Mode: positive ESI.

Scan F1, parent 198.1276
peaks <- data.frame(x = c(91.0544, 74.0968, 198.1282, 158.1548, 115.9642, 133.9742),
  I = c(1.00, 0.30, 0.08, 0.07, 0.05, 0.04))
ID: The ion is C14H16N+. It comes off at 10.9 min.

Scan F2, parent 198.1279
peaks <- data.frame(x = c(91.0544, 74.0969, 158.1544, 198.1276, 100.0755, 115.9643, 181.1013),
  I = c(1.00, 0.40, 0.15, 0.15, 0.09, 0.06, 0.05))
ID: Fragments: 181.1013 C14H13+, 91.0544 C7H7+. The ion is C14H16N+. Class: Benzene and substituted derivatives. It comes off at 11.5 min.

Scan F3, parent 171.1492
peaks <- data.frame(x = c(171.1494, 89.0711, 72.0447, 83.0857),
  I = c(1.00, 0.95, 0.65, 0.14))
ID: Fragment formulas: 89.0711 C3H9N2O+, 83.0857 C6H11+, 72.0447 C3H6NO+. C9H19N2O+; most likely C9H18N2O as [M+H]+. No structure assigned. It comes off at 9.4 min.
Candidates for C9H18N2O [M+H]+, with the chance of each: 3-Cyclohexyl-1,1-dimethylurea, CN(C)C(=O)NC1CCCCC1 (0.28) | not listed (0.72)

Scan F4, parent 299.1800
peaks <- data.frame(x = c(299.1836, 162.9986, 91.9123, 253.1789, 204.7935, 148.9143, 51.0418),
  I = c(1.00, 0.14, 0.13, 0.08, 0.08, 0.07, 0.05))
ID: Unknown. It comes off at 11.4 min.

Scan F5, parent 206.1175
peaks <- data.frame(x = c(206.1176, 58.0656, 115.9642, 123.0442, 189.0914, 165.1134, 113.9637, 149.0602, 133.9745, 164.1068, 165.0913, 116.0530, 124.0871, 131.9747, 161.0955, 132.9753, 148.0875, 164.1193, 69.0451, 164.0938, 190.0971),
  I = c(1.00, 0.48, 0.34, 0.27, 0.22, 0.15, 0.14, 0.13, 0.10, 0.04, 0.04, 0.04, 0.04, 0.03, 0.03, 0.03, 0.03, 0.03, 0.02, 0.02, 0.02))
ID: Main product ions: 189.0914 C12H13O2+, 123.0442 C7H7O2+, 58.0656 C3H8N+. The ion is C12H16NO2+. It comes off at 11.7 min.

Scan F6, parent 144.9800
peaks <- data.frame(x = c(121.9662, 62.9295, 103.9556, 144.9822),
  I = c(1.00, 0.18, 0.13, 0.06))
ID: Unknown. It comes off at 10.1 min.

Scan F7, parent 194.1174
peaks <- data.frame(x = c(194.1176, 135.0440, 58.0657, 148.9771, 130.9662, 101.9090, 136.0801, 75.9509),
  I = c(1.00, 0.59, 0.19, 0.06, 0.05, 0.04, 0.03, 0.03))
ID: Assigned ions: 135.0440 C8H7O2+, 58.0657 C3H8N+. C11H16NO2+; most likely C11H15NO2 as [M+H]+. No structure assigned. It comes off at 9.4 min.
Candidates for C11H15NO2 [M+H]+, with the chance of each: 1,3-Benzodioxolylbutanamine, CCC(N)Cc1ccc2c(c1)OCO2 (0.08) | 3-[[ethyl(methyl)amino]methyl]benzoic acid, CCN(C)Cc1cccc(C(=O)O)c1 (0.04) | CNC(C)Cc1cccc(C(=O)O)c1 (in silico) (0.03) | not listed (0.85)

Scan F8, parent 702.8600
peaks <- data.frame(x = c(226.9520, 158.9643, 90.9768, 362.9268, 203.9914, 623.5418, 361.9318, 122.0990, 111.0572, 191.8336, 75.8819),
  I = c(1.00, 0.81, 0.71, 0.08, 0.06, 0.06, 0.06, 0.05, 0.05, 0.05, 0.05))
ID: Unknown. It comes off at 10.9 min.

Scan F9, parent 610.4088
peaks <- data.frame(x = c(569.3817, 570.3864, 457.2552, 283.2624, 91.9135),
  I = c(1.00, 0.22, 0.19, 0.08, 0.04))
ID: No annotation. It comes off at 10.2 min.

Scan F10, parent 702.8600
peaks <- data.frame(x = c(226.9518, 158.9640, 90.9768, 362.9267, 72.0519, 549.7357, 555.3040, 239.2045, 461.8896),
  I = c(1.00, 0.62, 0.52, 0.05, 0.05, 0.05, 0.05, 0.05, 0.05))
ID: Not annotated. It comes off at 11.4 min.

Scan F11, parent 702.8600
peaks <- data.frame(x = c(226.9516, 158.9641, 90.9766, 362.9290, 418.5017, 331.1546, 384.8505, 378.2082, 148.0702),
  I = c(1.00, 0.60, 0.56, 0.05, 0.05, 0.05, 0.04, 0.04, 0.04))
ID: Not annotated. It comes off at 10.4 min.

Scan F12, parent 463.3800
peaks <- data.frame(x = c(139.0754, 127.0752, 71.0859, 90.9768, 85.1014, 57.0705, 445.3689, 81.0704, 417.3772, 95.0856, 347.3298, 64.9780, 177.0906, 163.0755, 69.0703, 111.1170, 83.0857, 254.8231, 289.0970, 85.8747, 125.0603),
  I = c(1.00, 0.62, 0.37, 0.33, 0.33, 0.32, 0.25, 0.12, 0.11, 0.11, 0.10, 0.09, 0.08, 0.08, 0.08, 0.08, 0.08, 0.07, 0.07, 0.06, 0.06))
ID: Fragments: 139.0754 C8H11O2+, 127.0752 C7H11O2+, 85.1014 C6H13+, 71.0859 C5H11+. The ion is C29H51O4+. It comes off at 9.2 min.
Candidates for C29H50O4 [M+H]+, with the chance of each: CC1=C(C)C(=O)C2(CCC(C)(O)CCCC(C)CCCC(C)CCCC(C)C)OC2(C)C1=O (0.13) | Alpha-Tocospiro A, CC(=O)C1(O)C(C)=C(C)C(=O)C12CCC(C)(CCCC(C)CCCC(C)CCCC(C)C)O2 (0.13) | CC1=C(CCC(C)(O)CCCC(C)CCCC(C)CCCC(C)C)C(=O)C2(C)OC2(C)C1=O (0.10) | CC1=C2CCC(C)(CCCC(C)CCCC(C)CCCC(C)C)OC23OC3(C)C(C)(O)C1=O (0.08) | CC1=C(C)C(=O)C2(C)OC(C)(CCCC(C)CCCC(C)CCCC(C)C)CCC2(O)C1=O (0.07) | not listed (0.49)

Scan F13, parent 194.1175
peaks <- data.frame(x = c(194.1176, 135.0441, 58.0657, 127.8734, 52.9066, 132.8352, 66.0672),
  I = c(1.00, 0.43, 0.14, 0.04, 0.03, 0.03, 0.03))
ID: Fragments: 135.0441 C8H7O2+, 58.0657 C3H8N+. C11H16NO2+; most likely C11H15NO2 as [M+H]+. No structure assigned. It comes off at 10.4 min.
Candidates for C11H15NO2 [M+H]+, with the chance of each: 1,3-Benzodioxolylbutanamine, CCC(N)Cc1ccc2c(c1)OCO2 (0.17) | 3-[[ethyl(methyl)amino]methyl]benzoic acid, CCN(C)Cc1cccc(C(=O)O)c1 (0.04) | CNC(C)Cc1cccc(C(=O)O)c1 (in silico) (0.03) | not listed (0.76)

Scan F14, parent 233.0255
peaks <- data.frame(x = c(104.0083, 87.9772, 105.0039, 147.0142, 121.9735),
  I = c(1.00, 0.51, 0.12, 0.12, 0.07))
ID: No confident match or formula. It comes off at 11.3 min.

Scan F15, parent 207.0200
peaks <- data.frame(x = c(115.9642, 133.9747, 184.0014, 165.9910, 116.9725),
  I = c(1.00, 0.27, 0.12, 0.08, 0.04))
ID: No annotation. It comes off at 9.9 min.

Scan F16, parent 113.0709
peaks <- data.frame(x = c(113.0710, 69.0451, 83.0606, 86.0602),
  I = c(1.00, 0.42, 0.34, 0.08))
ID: Peaks explained: 86.0602 C4H8NO+, 83.0606 C4H7N2+, 69.0451 C3H5N2+. C5H9N2O+; most likely C5H8N2O as [M+H]+. No structure assigned. It comes off at 11.7 min.

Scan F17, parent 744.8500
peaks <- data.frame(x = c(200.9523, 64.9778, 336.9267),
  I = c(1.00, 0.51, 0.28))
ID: Not annotated. It comes off at 11.7 min.

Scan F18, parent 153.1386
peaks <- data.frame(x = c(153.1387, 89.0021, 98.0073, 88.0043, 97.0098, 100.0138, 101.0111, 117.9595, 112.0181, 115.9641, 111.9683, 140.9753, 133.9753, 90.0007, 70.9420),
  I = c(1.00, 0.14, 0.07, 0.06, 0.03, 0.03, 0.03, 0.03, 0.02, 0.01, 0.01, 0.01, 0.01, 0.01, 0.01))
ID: Unassigned. It comes off at 9.1 min.

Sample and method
Species: Rattus norvegicus
MS platform: Q Exactive
Preparation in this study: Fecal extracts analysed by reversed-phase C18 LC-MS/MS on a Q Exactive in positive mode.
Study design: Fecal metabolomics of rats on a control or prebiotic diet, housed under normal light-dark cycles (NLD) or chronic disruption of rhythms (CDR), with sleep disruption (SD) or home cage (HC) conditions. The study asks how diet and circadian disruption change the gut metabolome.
Setting: normal light-dark cycle
Treatment: control diet
Material: feces
Project: ONR Primary - Rat - fecal
Keywords: ONR, Stool, metabolomics, sleep, GNPS
MassIVE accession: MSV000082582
